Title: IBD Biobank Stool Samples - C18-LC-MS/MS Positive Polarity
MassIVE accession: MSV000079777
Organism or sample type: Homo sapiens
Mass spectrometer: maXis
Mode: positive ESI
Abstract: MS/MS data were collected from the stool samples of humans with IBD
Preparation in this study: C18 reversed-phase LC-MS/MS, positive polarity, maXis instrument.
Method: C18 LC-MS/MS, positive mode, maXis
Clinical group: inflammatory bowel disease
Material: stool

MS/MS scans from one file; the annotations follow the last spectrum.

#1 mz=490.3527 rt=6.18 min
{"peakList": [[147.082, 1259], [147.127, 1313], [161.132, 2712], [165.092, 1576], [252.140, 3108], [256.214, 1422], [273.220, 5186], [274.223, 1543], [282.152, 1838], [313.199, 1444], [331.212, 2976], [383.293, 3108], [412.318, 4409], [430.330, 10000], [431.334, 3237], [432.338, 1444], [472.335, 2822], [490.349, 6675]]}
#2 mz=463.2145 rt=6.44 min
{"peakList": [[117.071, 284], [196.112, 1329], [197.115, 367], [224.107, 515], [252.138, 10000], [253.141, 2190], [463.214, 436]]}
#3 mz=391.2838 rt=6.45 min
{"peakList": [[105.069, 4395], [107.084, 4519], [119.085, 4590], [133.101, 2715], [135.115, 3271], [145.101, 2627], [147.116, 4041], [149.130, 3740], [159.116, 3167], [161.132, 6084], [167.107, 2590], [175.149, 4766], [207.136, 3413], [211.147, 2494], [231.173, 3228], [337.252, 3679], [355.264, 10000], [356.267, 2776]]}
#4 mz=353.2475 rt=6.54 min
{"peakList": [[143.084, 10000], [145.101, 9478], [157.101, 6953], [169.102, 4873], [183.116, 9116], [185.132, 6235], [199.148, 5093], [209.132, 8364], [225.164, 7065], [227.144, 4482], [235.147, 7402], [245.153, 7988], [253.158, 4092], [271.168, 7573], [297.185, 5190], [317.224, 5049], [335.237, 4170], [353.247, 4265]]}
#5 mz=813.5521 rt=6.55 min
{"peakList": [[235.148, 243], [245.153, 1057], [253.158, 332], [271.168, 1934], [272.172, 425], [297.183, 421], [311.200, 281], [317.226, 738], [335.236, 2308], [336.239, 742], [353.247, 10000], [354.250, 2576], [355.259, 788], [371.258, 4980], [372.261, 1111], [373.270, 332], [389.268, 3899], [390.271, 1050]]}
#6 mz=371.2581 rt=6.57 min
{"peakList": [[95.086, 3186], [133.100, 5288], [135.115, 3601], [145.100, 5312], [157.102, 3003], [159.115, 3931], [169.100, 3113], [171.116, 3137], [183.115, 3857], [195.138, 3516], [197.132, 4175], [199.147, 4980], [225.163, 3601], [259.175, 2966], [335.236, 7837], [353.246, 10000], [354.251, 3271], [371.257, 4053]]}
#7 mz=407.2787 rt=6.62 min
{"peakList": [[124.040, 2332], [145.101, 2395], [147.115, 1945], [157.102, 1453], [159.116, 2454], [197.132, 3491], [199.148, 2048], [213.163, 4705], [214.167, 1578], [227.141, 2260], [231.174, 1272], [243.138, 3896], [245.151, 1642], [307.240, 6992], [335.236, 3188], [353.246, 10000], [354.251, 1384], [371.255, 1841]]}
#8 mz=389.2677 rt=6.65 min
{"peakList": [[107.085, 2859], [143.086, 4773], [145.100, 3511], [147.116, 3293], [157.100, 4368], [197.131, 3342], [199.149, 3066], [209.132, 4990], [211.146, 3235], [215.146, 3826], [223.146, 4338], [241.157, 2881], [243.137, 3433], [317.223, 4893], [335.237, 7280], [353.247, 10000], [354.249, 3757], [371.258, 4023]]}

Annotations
1 (490.3527): Composition C29H48NO5+; not identified further. Likely class: Steroids and steroid derivatives.
Annotated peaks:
  m/z 161.132 C12H17+
  m/z 273.220 C19H29O+
  m/z 313.199 C17H29O5+
  m/z 331.212 C20H29NO3+•
  m/z 383.293 C26H39O2+
  m/z 412.318 C27H42NO2+
  m/z 430.330 C27H44NO3+
  m/z 490.349 precursor
2 (463.2145): C28H31ClN2O2, seen as [M+H]+; assigned to desmethyl loperamide, CNC(=O)C(CCN1CCC(O)(c2ccc(Cl)cc2)CC1)(c1ccccc1)c1ccccc1. Likely class: Benzene and substituted derivatives.
Candidates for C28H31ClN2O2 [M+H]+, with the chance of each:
  desmethyl loperamide, CNC(=O)C(CCN1CCC(O)(c2ccc(Cl)cc2)CC1)(c1ccccc1)c1ccccc1 99%
  none of these 1%
Annotated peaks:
  m/z 196.112 C14H14N+
  m/z 224.107 C15H14NO+ from *C(C(=O)NC)(c1ccccc1)c1ccccc1
  m/z 252.138 C17H18NO+ from *CCC(C(=O)NC)(c1ccccc1)c1ccccc1
  m/z 463.214 precursor
3 (391.2838): Composition C24H39O4+; not identified further. Likely class: Steroids and steroid derivatives.
Candidates, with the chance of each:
  3a,7k-chenodeoxy-cholic-acid, CC(CCC(=O)O)C1CCC2C3C(=O)CC4CC(O)CCC4(C)C3CCC12C as [M+H]+ 6%
  cholic acid, CC(CCC(=O)O)C1CCC2C3C(O)CC4CC(O)CCC4(C)C3CC(O)C12C as [M+H-H2O]+ 5%
  none of these 89%
Annotated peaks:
  m/z 105.069 C8H9+
  m/z 119.085 C9H11+
  m/z 133.101 C10H13+
  m/z 145.101 C11H13+
  m/z 147.116 C11H15+
  m/z 159.116 C12H15+
  m/z 161.132 C12H17+
  m/z 207.136 C13H19O2+
  m/z 211.147 C16H19+
  m/z 231.173 C16H23O+
  m/z 337.252 C24H33O+
  m/z 355.264 C24H35O2+
4 (353.2475): Composition C24H33O2+; not identified further. Likely class: Steroids and steroid derivatives. May be an in-source fragment.
Annotated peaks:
  m/z 143.084 C11H11+
  m/z 145.101 C11H13+
  m/z 157.101 C12H13+
  m/z 169.102 C13H13+
  m/z 183.116 C14H15+
  m/z 185.132 C14H17+
  m/z 199.148 C15H19+
  m/z 209.132 C16H17+
  m/z 225.164 C17H21+
  m/z 227.144 C16H19O+
  m/z 235.147 C18H19+
  m/z 245.153 C16H21O2+
  m/z 253.158 C18H21O+
  m/z 271.168 C18H23O2+
  m/z 297.185 C20H25O2+
  m/z 317.224 C24H29+
  m/z 335.237 C24H31O+
  m/z 353.247 precursor
5 (813.5521): Composition C48H77O10+; not identified further. Likely class: Steroids and steroid derivatives.
Annotated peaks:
  m/z 245.153 C16H21O2+
  m/z 271.168 C18H23O2+
  m/z 297.183 C20H25O2+
  m/z 317.226 C24H29+
  m/z 335.236 C24H31O+
  m/z 353.247 C24H33O2+
  m/z 371.258 C24H35O3+
  m/z 389.268 C24H37O4+
6 (371.2581): Composition C24H35O3+; not identified further. Likely class: Steroids and steroid derivatives. May be an in-source fragment. Estimated probability 1.00.
Annotated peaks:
  m/z 133.100 C10H13+
  m/z 145.100 C11H13+
  m/z 157.102 C12H13+
  m/z 169.100 C13H13+
  m/z 171.116 C13H15+
  m/z 183.115 C14H15+
  m/z 195.138 C12H19O2+
  m/z 197.132 C15H17+
  m/z 199.147 C15H19+
  m/z 225.163 C17H21+
  m/z 335.236 C24H31O+
  m/z 353.246 C24H33O2+
  m/z 371.257 precursor
7 (407.2787): Level 3: C24H38O5 | [M+H]+ | 3-alpha-7-beta-12-keto or isomer | OC1CC2CC(O)CCC2(C)C2CC(=O)C3(C)C(C(C)CCC(=O)O)CCC3C12. Class: Lipids and lipid-like molecules > Steroids and steroid derivatives.
Annotated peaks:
  m/z 145.101 C11H13+
  m/z 157.102 C12H13+
  m/z 159.116 C12H15+
  m/z 197.132 C15H17+
  m/z 199.148 C15H19+
  m/z 213.163 C16H21+
  m/z 231.174 C16H23O+
  m/z 245.151 C16H21O2+
  m/z 307.240 C23H31+
  m/z 335.236 C24H31O+
  m/z 353.246 C24H33O2+
  m/z 371.255 C24H35O3+
8 (389.2677): Composition C24H37O4+; not identified further. Likely class: Steroids and steroid derivatives.
Annotated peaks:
  m/z 107.085 C8H11+
  m/z 143.086 C11H11+
  m/z 145.100 C11H13+
  m/z 147.116 C11H15+
  m/z 197.131 C15H17+
  m/z 209.132 C16H17+
  m/z 211.146 C16H19+
  m/z 241.157 C17H21O+
  m/z 243.137 C16H19O2+
  m/z 335.237 C24H31O+
  m/z 353.247 C24H33O2+
  m/z 371.258 C24H35O3+
